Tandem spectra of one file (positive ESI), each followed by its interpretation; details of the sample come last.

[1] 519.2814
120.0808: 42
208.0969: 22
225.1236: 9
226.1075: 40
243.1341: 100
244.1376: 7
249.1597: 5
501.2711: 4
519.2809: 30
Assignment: Likely formula C26H38N4O7 ([M+H]+, ion C26H39N4O7+). Confidence 0.94. Observed at 3.3 min.
Peaks: 120.0808 C8H10N+; 208.0969 C11H14NO3+; 225.1236 C11H17N2O3+; 226.1075 C11H16NO4+; 243.1341 C11H19N2O4+; 249.1597 C14H21N2O2+; 501.2711 C26H37N4O6+ (loss of H2O); 519.2809 C26H39N4O7+ (precursor)

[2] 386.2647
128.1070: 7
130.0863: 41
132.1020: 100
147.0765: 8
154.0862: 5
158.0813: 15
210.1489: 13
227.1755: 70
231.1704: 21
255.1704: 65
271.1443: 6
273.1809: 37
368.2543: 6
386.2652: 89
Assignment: Likely formula C19H35N3O5 ([M+H]+, ion C19H36N3O5+). Confidence 0.96. Observed at 3.3 min.
Peaks: 128.1070 C7H14NO+; 130.0863 C6H12NO2+; 132.1020 C6H14NO2+; 147.0765 C5H11N2O3+; 154.0862 C8H12NO2+; 158.0813 C7H12NO3+; 210.1489 C12H20NO2+ (loss of C7H16N2O3); 227.1755 C12H23N2O2+ (loss of C7H13NO3); 231.1704 C11H23N2O3+ (loss of C8H13NO2); 255.1704 C13H23N2O3+ (loss of C6H13NO2); 273.1809 C13H25N2O4+ (loss of C6H11NO); 368.2543 C19H34N3O4+ (loss of H2O); 386.2652 C19H36N3O5+ (precursor)

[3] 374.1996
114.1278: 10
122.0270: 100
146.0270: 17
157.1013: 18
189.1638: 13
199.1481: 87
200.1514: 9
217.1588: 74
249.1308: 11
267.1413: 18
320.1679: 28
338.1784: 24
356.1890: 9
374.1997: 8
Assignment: Likely formula C18H31NO5S ([M+H]+, ion C18H32NO5S+). Confidence 0.93. Observed at 3.3 min.
Peaks: 114.1278 C7H16N+; 122.0270 C3H8NO2S+; 146.0270 C5H8NO2S+; 157.1013 C12H13+; 189.1638 C14H21+ (loss of C4H11NO5S); 199.1481 C15H19+ (loss of C3H13NO5S); 217.1588 C15H21O+ (loss of C3H11NO4S); 249.1308 C15H21OS+ (loss of C3H11NO4); 267.1413 C15H23O2S+ (loss of C3H9NO3); 320.1679 C18H26NO2S+ (loss of 3 H2O); 338.1784 C18H28NO3S+ (loss of 2 H2O); 356.1890 C18H30NO4S+ (loss of H2O); 374.1997 C18H32NO5S+ (precursor)

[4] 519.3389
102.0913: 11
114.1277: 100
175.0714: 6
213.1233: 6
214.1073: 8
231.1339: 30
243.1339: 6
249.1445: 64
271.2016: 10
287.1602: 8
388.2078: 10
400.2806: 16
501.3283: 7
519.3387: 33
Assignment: Likely formula C24H46N4O8 ([M+H]+, ion C24H47N4O8+). Confidence 1.00. Observed at 3.3 min.
Peaks: 102.0913 C5H12NO+; 114.1277 C7H16N+; 175.0714 C6H11N2O4+; 213.1233 C10H17N2O3+; 214.1073 C10H16NO4+; 231.1339 C10H19N2O4+; 243.1339 C11H19N2O4+; 249.1445 C10H21N2O5+; 271.2016 C14H27N2O3+; 287.1602 C13H23N2O5+; 388.2078 C17H30N3O7+ (loss of C7H17NO); 400.2806 C20H38N3O5+ (loss of C4H9NO3); 501.3283 C24H45N4O7+ (loss of H2O); 519.3387 C24H47N4O8+ (precursor)

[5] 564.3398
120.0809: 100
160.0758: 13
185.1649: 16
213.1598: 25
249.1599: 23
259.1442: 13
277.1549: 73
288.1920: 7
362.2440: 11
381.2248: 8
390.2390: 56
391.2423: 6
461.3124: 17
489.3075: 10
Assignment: Likely formula C28H45N5O7 ([M+H]+, ion C28H46N5O7+). Confidence 1.00. Observed at 3.3 min.
Peaks: 120.0809 C8H10N+; 160.0758 C10H10NO+; 185.1649 C10H21N2O+; 213.1598 C11H21N2O2+; 249.1599 C14H21N2O2+; 259.1442 C15H19N2O2+; 277.1549 C15H21N2O3+; 288.1920 C13H26N3O4+; 362.2440 C20H32N3O3+; 390.2390 C21H32N3O4+ (loss of C7H14N2O3); 461.3124 C25H41N4O4+ (loss of C3H5NO3); 489.3075 C26H41N4O5+ (loss of C2H5NO2)

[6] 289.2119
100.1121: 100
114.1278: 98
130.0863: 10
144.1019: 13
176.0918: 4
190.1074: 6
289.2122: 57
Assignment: The ion is C14H29N2O4+. Confidence 1.00. Observed at 3.4 min.
Peaks: 100.1121 C6H14N+ (loss of C8H15NO4); 114.1278 C7H16N+ (loss of C7H13NO4); 130.0863 C6H12NO2+ (loss of C8H17NO2); 144.1019 C7H14NO2+ (loss of C7H15NO2); 176.0918 C7H14NO4+ (loss of C7H15N); 190.1074 C8H16NO4+ (loss of C6H13N); 289.2122 C14H29N2O4+ (precursor)

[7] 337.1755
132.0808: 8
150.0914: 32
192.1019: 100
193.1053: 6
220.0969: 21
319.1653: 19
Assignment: Likely formula C17H24N2O5 ([M+H]+, ion C17H25N2O5+). Confidence 0.99. Observed at 3.4 min.
Peaks: 132.0808 C9H10N+; 150.0914 C9H12NO+ (loss of C8H13NO4); 192.1019 C11H14NO2+ (loss of C6H11NO3); 220.0969 C12H14NO3+ (loss of C5H11NO2); 319.1653 C17H23N2O4+ (loss of H2O)

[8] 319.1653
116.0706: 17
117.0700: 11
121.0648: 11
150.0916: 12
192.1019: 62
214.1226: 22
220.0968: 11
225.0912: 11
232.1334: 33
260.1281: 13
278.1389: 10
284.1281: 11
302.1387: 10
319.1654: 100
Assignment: The ion is C17H23N2O4+. Confidence 0.91. Observed at 3.4 min.
Peaks: 116.0706 C5H10NO2+; 117.0700 C9H9+; 121.0648 C8H9O+ (loss of C9H14N2O3); 150.0916 C9H12NO+ (loss of C8H11NO3); 192.1019 C11H14NO2+ (loss of C6H9NO2); 214.1226 C14H16NO+ (loss of C3H7NO3); 220.0968 C12H14NO3+ (loss of C5H9NO); 225.0912 C15H13O2+ (loss of C2H10N2O2); 232.1334 C14H18NO2+ (loss of C3H5NO2); 260.1281 C15H18NO3+ (loss of C2H5NO); 278.1389 C15H20NO4+ (loss of C2H3N); 284.1281 C17H18NO3+ (loss of H2O + NH3); 302.1387 C17H20NO4+ (loss of NH3); 319.1654 C17H23N2O4+ (precursor)

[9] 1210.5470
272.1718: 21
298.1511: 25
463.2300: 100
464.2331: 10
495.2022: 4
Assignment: Unassigned. Observed at 3.4 min.

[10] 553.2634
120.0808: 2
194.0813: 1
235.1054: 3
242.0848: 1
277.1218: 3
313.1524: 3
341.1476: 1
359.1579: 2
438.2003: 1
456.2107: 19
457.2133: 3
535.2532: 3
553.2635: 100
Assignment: Likely formula C27H38N4O7 ([M+Na]+, ion C27H38N4NaO7+). Confidence 0.99. Observed at 3.4 min.
Peaks: 120.0808 C8H10N+; 194.0813 C10H12NO3+; 235.1054 C10H16N2NaO3+; 277.1218 C19H17O2+; 341.1476 C17H22N2NaO4+; 535.2532 C27H36N4NaO6+ (loss of H2O); 553.2635 C27H38N4NaO7+ (precursor)

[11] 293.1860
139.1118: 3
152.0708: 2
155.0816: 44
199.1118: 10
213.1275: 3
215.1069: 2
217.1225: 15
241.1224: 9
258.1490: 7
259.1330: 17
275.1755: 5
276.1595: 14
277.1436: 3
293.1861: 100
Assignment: The ion is C16H25N2O3+. Confidence 0.98. Observed at 3.5 min.
Peaks: 139.1118 C9H15O+ (loss of C7H10N2O2); 152.0708 C8H10NO2+ (loss of C8H15NO); 155.0816 C7H11N2O2+ (loss of C9H14O); 199.1118 C14H15O+ (loss of C2H10N2O2); 213.1275 C15H17O+ (loss of CH8N2O2); 215.1069 C14H15O2+ (loss of C2H10N2O); 217.1225 C14H17O2+ (loss of C2H8N2O); 258.1490 C16H20NO2+ (loss of H2O + NH3); 275.1755 C16H23N2O2+ (loss of H2O); 276.1595 C16H22NO3+ (loss of NH3); 293.1861 C16H25N2O3+ (precursor)

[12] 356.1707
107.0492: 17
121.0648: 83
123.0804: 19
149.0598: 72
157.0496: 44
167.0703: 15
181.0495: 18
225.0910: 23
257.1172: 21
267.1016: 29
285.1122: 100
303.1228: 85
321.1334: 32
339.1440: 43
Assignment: The ion is C17H26NO7+. Confidence 1.00. Observed at 3.6 min.
Peaks: 107.0492 C7H7O+; 121.0648 C8H9O+; 123.0804 C8H11O+; 149.0598 C9H9O2+; 157.0496 C7H9O4+ (loss of C10H17NO3); 167.0703 C9H11O3+ (loss of C8H15NO4); 181.0495 C9H9O4+ (loss of C8H17NO3); 225.0910 C15H13O2+ (loss of C2H13NO5); 257.1172 C16H17O3+ (loss of CH9NO4); 267.1016 C17H15O3+ (loss of H11NO4); 285.1122 C17H17O4+ (loss of H9NO3); 303.1228 C17H19O5+ (loss of 2 H2O + NH3); 321.1334 C17H21O6+ (loss of H2O + NH3); 339.1440 C17H23O7+ (loss of NH3)

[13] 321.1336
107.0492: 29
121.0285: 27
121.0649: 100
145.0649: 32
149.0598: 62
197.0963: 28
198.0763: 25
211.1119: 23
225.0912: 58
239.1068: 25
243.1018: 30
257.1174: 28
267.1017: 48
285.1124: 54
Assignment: The ion is C17H21O6+. Confidence 0.99. May be an in-source fragment of scan 12. Observed at 3.6 min.
Peaks: 107.0492 C7H7O+; 121.0285 C7H5O2+; 121.0649 C8H9O+; 145.0649 C10H9O+ (loss of C7H12O5); 149.0598 C9H9O2+ (loss of C8H12O4); 197.0963 C14H13O+ (loss of C3H8O5); 211.1119 C15H15O+ (loss of C2H6O5); 225.0912 C15H13O2+ (loss of C2H8O4); 239.1068 C16H15O2+ (loss of CH6O4); 243.1018 C15H15O3+ (loss of C2H6O3); 257.1174 C16H17O3+ (loss of CH2O2 + H2O); 267.1017 C17H15O3+ (loss of 3 H2O); 285.1124 C17H17O4+ (loss of 2 H2O)

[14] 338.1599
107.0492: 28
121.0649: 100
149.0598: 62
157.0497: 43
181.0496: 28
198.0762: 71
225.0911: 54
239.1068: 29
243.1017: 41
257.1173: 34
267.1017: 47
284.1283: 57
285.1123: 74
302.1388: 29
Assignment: The ion is C17H24NO6+. Confidence 1.00. Observed at 3.6 min.
Peaks: 107.0492 C7H7O+; 121.0649 C8H9O+; 149.0598 C9H9O2+ (loss of C8H15NO4); 157.0497 C7H9O4+ (loss of C10H15NO2); 181.0496 C9H9O4+ (loss of C8H15NO2); 198.0762 C9H12NO4+ (loss of C8H12O2); 225.0911 C15H13O2+ (loss of C2H11NO4); 239.1068 C16H15O2+ (loss of CH9NO4); 243.1017 C15H15O3+ (loss of C2H9NO3); 257.1173 C16H17O3+ (loss of CH7NO3); 267.1017 C17H15O3+ (loss of H9NO3); 284.1283 C17H18NO3+ (loss of 3 H2O); 285.1123 C17H17O4+ (loss of 2 H2O + NH3); 302.1388 C17H20NO4+ (loss of 2 H2O)

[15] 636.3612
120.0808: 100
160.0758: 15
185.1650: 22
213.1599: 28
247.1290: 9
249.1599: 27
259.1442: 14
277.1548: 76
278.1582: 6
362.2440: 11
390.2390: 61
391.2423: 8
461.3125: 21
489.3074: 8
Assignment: Likely formula C31H49N5O9 ([M+H]+, ion C31H50N5O9+). Likely class: Peptidomimetics. Confidence 0.97. Observed at 3.7 min.
Peaks: 120.0808 C8H10N+; 160.0758 C10H10NO+; 185.1650 C10H21N2O+; 213.1599 C11H21N2O2+; 247.1290 C10H19N2O5+; 249.1599 C14H21N2O2+; 259.1442 C15H19N2O2+; 277.1548 C15H21N2O3+; 362.2440 C20H32N3O3+; 390.2390 C21H32N3O4+

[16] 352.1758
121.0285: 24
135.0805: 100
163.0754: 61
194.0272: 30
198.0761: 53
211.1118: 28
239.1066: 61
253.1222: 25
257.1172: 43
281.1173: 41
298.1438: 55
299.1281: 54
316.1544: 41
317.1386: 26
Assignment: Likely formula C18H25NO6 ([M+H]+, ion C18H26NO6+). Confidence 0.85. Observed at 3.7 min.
Peaks: 121.0285 C7H5O2+; 135.0805 C9H11O+; 163.0754 C10H11O2+ (loss of C8H15NO4); 198.0761 C9H12NO4+ (loss of C9H14O2); 211.1118 C15H15O+ (loss of C3H11NO5); 239.1066 C16H15O2+ (loss of C2H11NO4); 253.1222 C17H17O2+ (loss of CH9NO4); 257.1172 C16H17O3+ (loss of C2H9NO3); 281.1173 C18H17O3+ (loss of H9NO3); 298.1438 C18H20NO3+ (loss of 3 H2O); 299.1281 C18H19O4+ (loss of 2 H2O + NH3); 316.1544 C18H22NO4+ (loss of 2 H2O); 317.1386 C18H21O5+ (loss of H2O + NH3)

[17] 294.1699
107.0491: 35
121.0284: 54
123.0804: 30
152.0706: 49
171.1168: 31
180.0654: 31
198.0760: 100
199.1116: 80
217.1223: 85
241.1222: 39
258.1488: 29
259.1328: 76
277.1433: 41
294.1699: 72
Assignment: The ion is C16H24NO4+. Confidence 1.00. Observed at 3.7 min.
Peaks: 107.0491 C7H7O+ (loss of C9H17NO3); 121.0284 C7H5O2+ (loss of C9H19NO2); 123.0804 C8H11O+ (loss of C8H13NO3); 152.0706 C8H10NO2+ (loss of C8H14O2); 171.1168 C13H15+ (loss of C3H9NO4); 180.0654 C9H10NO3+ (loss of C7H14O); 198.0760 C9H12NO4+ (loss of C7H12); 199.1116 C14H15O+ (loss of C2H9NO3); 217.1223 C14H17O2+ (loss of C2H7NO2); 241.1222 C16H17O2+ (loss of 2 H2O + NH3); 258.1488 C16H20NO2+ (loss of 2 H2O); 259.1328 C16H19O3+ (loss of H2O + NH3); 277.1433 C16H21O4+ (loss of NH3); 294.1699 C16H24NO4+ (precursor)

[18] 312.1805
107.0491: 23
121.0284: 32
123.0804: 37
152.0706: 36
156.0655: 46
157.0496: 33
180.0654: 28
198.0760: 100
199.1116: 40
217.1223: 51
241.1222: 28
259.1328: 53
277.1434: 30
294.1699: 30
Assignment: The ion is C16H26NO5+. Confidence 1.00. Observed at 3.7 min.
Peaks: 107.0491 C7H7O+; 121.0284 C7H5O2+ (loss of C9H21NO3); 123.0804 C8H11O+ (loss of C8H15NO4); 152.0706 C8H10NO2+ (loss of C8H16O3); 156.0655 C7H10NO3+ (loss of C9H16O2); 157.0496 C7H9O4+ (loss of C9H17NO); 180.0654 C9H10NO3+ (loss of C7H16O2); 198.0760 C9H12NO4+ (loss of C7H14O); 199.1116 C14H15O+ (loss of C2H11NO4); 217.1223 C14H17O2+ (loss of C2H9NO3); 241.1222 C16H17O2+ (loss of H9NO3); 259.1328 C16H19O3+ (loss of 2 H2O + NH3); 277.1434 C16H21O4+ (loss of H2O + NH3); 294.1699 C16H24NO4+ (loss of H2O)

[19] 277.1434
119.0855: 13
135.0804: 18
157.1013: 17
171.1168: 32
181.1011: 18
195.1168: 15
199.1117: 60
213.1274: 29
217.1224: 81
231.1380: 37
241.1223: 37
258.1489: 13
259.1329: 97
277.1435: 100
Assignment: The ion is C16H21O4+. Confidence 1.00. Possibly an in-source product of scan 17. Observed at 3.7 min.
Peaks: 119.0855 C9H11+ (loss of C7H10O4); 135.0804 C9H11O+ (loss of C7H10O3); 157.1013 C12H13+ (loss of C4H8O4); 171.1168 C13H15+ (loss of C3H6O4); 181.1011 C14H13+ (loss of C2H8O4); 195.1168 C15H15+ (loss of CH6O4); 199.1117 C14H15O+ (loss of C2H6O3); 213.1274 C15H17O+ (loss of CH2O2 + H2O); 217.1224 C14H17O2+ (loss of C2H4O2); 231.1380 C15H19O2+ (loss of CH2O2); 241.1223 C16H17O2+ (loss of 2 H2O); 259.1329 C16H19O3+ (loss of H2O); 277.1435 C16H21O4+ (precursor)

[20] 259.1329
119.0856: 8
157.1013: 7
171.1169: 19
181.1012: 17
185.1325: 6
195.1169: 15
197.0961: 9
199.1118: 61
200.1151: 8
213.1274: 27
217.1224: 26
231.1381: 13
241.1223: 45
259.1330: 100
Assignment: The ion is C16H19O3+. Confidence 1.00. Co-elutes with scan 17, which gives this ion as a fragment: possibly formed in the source. Observed at 3.7 min.
Peaks: 119.0856 C9H11+ (loss of C7H8O3); 157.1013 C12H13+ (loss of C4H6O3); 171.1169 C13H15+ (loss of C3H4O3); 181.1012 C14H13+ (loss of C2H6O3); 185.1325 C14H17+ (loss of C2H2O3); 195.1169 C15H15+ (loss of CH2O2 + H2O); 197.0961 C14H13O+ (loss of C2H6O2); 199.1118 C14H15O+ (loss of C2H4O2); 213.1274 C15H17O+ (loss of CH2O2); 217.1224 C14H17O2+ (loss of C2H2O); 231.1381 C15H19O2+ (loss of CO); 241.1223 C16H17O2+ (loss of H2O); 259.1330 C16H19O3+ (precursor)

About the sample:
Species: Streptomyces sp.
Instrument: Q Exactive
Preparation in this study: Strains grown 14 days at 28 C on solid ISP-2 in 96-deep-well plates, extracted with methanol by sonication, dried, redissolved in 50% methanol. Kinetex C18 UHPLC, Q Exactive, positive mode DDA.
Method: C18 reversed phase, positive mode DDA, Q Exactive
Medium: ISP-2 agar
Extract: methanol
Material: culture extract
Time: 14 days
Project: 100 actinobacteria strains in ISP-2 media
